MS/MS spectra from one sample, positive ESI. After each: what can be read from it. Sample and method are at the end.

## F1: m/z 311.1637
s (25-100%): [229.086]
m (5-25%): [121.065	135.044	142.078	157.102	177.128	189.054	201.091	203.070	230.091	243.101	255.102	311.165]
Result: Neutral formula C20H22O3 ([M+H]+); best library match 4-ethenyl-4,10-dimethyl-2-(2-methylprop-1-enyl)-2,3-dihydropyrano[3,2-c]chromen-5-one, SMILES C=CC1(C)CC(C=C(C)C)Oc2c1c(=O)oc1cccc(C)c21. RT = 867 s.
Annotated peaks: m/z 311.165 C20H23O3+ (precursor); m/z 255.102 C16H15O3+ (*C1CC(C)(C=C)c2c(c3c(C)cccc3oc2=O)O1); m/z 243.101 C15H15O3+ (loss of C5H8); m/z 229.086 C14H13O3+ (loss of C6H10); m/z 203.070 C12H11O3+ (loss of C8H12); m/z 201.091 C13H13O2+ (loss of C7H10O); m/z 189.054 C11H9O3+ (loss of C9H14); m/z 177.128 C12H17O+ (loss of C8H6O2); m/z 157.102 C12H13+ (loss of C8H10O3); m/z 142.078 C11H10+•; m/z 135.044 C8H7O2+ (loss of C12H16O); m/z 121.065 C8H9O+ (loss of C12H14O2)

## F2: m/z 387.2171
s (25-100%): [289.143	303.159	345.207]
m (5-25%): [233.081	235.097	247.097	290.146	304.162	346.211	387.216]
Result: The ion is C23H31O5+. Class: Benzopyrans. Estimated probability 1.00. RT = 868 s.
Annotated peaks: m/z 387.216 C23H31O5+ (precursor); m/z 345.207 C21H29O4+ (loss of C2H2O); m/z 303.159 C18H23O4+ (loss of C5H8O); m/z 289.143 C17H21O4+ (loss of C6H10O); m/z 247.097 C14H15O4+ (loss of C9H16O); m/z 235.097 C13H15O4+ (loss of C10H16O); m/z 233.081 C13H13O4+ (loss of C10H18O)
Possible structures for C23H32O6 [M+H-H2O]+ (probability): 0.30 CCCC(CC(=O)O)c1c(OC)c(CC=C(C)C)c(O)c2c1OC(C)C(C)C2=O; 0.70 none of these

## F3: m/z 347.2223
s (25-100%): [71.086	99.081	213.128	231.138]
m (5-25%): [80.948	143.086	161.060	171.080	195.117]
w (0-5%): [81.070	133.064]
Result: The ion is C21H31O4+. Estimated probability 1.00. RT = 874 s.
Annotated peaks: m/z 231.138 C15H19O2+ (loss of C6H12O2); m/z 213.128 C15H17O+ (loss of C6H14O3); m/z 171.080 C12H11O+ (loss of C9H20O3); m/z 161.060 C10H9O2+ (loss of C11H22O2); m/z 143.086 C11H11+; m/z 133.064 C9H9O+; m/z 99.081 C6H11O+; m/z 81.070 C6H9+; m/z 71.086 C5H11+

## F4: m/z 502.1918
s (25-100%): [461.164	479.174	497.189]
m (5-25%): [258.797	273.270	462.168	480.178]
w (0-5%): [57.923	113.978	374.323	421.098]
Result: No confident match or formula. RT = 875 s

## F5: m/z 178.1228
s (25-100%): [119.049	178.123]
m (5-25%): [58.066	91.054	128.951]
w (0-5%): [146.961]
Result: The ion is C11H16NO+. Estimated probability 1.00. RT = 877 s.
Annotated peaks: m/z 178.123 C11H16NO+ (precursor); m/z 119.049 C8H7O+ (loss of C3H9N); m/z 91.054 C7H7+ (loss of C4H9NO); m/z 58.066 C3H8N+ (loss of C8H8O)
Possible structures for C11H16NO [M]+ (probability): 0.34 (3-formylphenyl)methyl-trimethylazanium, C[N+](C)(C)Cc1cccc(C=O)c1; 0.27 (2-formylphenyl)methyl-trimethylazanium, C[N+](C)(C)Cc1ccccc1C=O; 0.16 trimethyl(phenacyl)azanium, C[N+](C)(C)CC(=O)c1ccccc1; 0.04 (4-formylphenyl)methyl-trimethylazanium, C[N+](C)(C)Cc1ccc(C=O)cc1; 0.19 none of these

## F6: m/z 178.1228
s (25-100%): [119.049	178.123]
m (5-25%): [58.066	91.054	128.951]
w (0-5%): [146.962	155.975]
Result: The ion is C11H16NO+. Estimated probability 1.00. RT = 888 s.
Annotated peaks: m/z 178.123 C11H16NO+ (precursor); m/z 119.049 C8H7O+ (loss of C3H9N); m/z 91.054 C7H7+ (loss of C4H9NO); m/z 58.066 C3H8N+ (loss of C8H8O)
Possible structures for C11H16NO [M]+ (probability): 0.34 (3-formylphenyl)methyl-trimethylazanium, C[N+](C)(C)Cc1cccc(C=O)c1; 0.27 (2-formylphenyl)methyl-trimethylazanium, C[N+](C)(C)Cc1ccccc1C=O; 0.16 trimethyl(phenacyl)azanium, C[N+](C)(C)CC(=O)c1ccccc1; 0.04 (4-formylphenyl)methyl-trimethylazanium, C[N+](C)(C)Cc1ccc(C=O)cc1; 0.19 none of these

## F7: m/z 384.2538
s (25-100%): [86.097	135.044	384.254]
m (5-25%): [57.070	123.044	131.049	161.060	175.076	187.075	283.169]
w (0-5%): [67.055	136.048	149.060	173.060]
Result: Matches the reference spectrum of guineensine. Formula C24H33NO3, ion [M+H]+, structure CC(C)CNC(=O)C=CC=CCCCCCCC=Cc1ccc2c(c1)OCO2. Chain, branch and double-bond positions are not determined. RT = 890 s.
Annotated peaks: m/z 384.254 C24H34NO3+ (precursor); m/z 283.169 C19H23O2+ (loss of C5H11NO); m/z 187.075 C12H11O2+ (loss of C12H23NO); m/z 175.076 C11H11O2+; m/z 173.060 C11H9O2+; m/z 161.060 C10H9O2+; m/z 149.060 C9H9O2+; m/z 135.044 C8H7O2+; m/z 131.049 C9H7O+; m/z 123.044 C7H7O2+; m/z 86.097 C5H12N+; m/z 67.055 C5H7+; m/z 57.070 C4H9+

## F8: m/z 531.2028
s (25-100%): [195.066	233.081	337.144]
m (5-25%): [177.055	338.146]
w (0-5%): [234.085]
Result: Unassigned. RT = 893 s

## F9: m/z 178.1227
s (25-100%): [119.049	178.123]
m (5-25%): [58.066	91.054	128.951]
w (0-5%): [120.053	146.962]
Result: The ion is C11H16NO+. Class: Benzene and substituted derivatives. Estimated probability 1.00. RT = 898 s.
Annotated peaks: m/z 178.123 C11H16NO+ (precursor); m/z 119.049 C8H7O+ (loss of C3H9N); m/z 91.054 C7H7+ (loss of C4H9NO); m/z 58.066 C3H8N+ (loss of C8H8O)
Possible structures for C11H16NO [M]+ (probability): 0.34 (3-formylphenyl)methyl-trimethylazanium, C[N+](C)(C)Cc1cccc(C=O)c1; 0.27 (2-formylphenyl)methyl-trimethylazanium, C[N+](C)(C)Cc1ccccc1C=O; 0.16 trimethyl(phenacyl)azanium, C[N+](C)(C)CC(=O)c1ccccc1; 0.04 (4-formylphenyl)methyl-trimethylazanium, C[N+](C)(C)Cc1ccc(C=O)cc1; 0.19 none of these

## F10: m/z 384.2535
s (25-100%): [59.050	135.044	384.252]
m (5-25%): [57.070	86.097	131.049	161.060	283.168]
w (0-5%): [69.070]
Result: C24H33NO3, [M+H]+: guineensine or an isomer (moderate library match). CC(C)CNC(=O)C=CC=CCCCCCCC=Cc1ccc2c(c1)OCO2 Branching and double-bond position are not determined by this spectrum. RT = 901 s.
Annotated peaks: m/z 384.252 C24H34NO3+ (precursor); m/z 161.060 C10H9O2+; m/z 135.044 C8H7O2+; m/z 131.049 C9H7O+; m/z 86.097 C5H12N+; m/z 57.070 C4H9+

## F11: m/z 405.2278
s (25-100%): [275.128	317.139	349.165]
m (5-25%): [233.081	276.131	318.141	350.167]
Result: Ion C23H33O6+, likely [M+H]+ of C23H32O6; structure open. Estimated probability 0.99. RT = 901 s.
Annotated peaks: m/z 349.165 C19H25O6+ (loss of C4H8); m/z 317.139 C18H21O5+ (loss of C5H12O); m/z 275.128 C16H19O4+ (loss of C7H14O2); m/z 233.081 C13H13O4+ (loss of C10H20O2)
Possible structures for C23H32O6 [M+H]+ (probability): 0.16 CCCC(CC(=O)OC)c1c(O)c(CC=C(C)C)c(O)c2c1OC(C)C(C)C2=O; 0.08 CCCC(CC(=O)OC)c1c2c(c(O)c3c1OC(C)C(C)C3=O)CCC(C)(C)O2; 0.76 none of these

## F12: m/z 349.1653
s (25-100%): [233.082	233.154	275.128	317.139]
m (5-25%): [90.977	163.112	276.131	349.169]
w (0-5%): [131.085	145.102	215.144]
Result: The ion is C19H25O6+. Possibly formed in the source. Estimated probability 0.99. RT = 904 s.
Annotated peaks: m/z 349.169 C19H25O6+ (precursor); m/z 317.139 C18H21O5+ (loss of CH4O); m/z 275.128 C16H19O4+ (loss of C3H6O2); m/z 233.154 C15H21O2+ (loss of C4H4O4); m/z 233.082 C13H13O4+ (loss of C6H12O2); m/z 215.144 C15H19O+ (loss of C4H6O5); m/z 163.112 C11H15O+ (loss of C8H10O5); m/z 145.102 C11H13+; m/z 131.085 C10H11+

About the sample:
MS platform: Q-Exactive plus
This injection: method: MS1 resolution 17K, TOP4; run type: standard; dose: concentration level 1; material: NIH standard mixture
Dataset: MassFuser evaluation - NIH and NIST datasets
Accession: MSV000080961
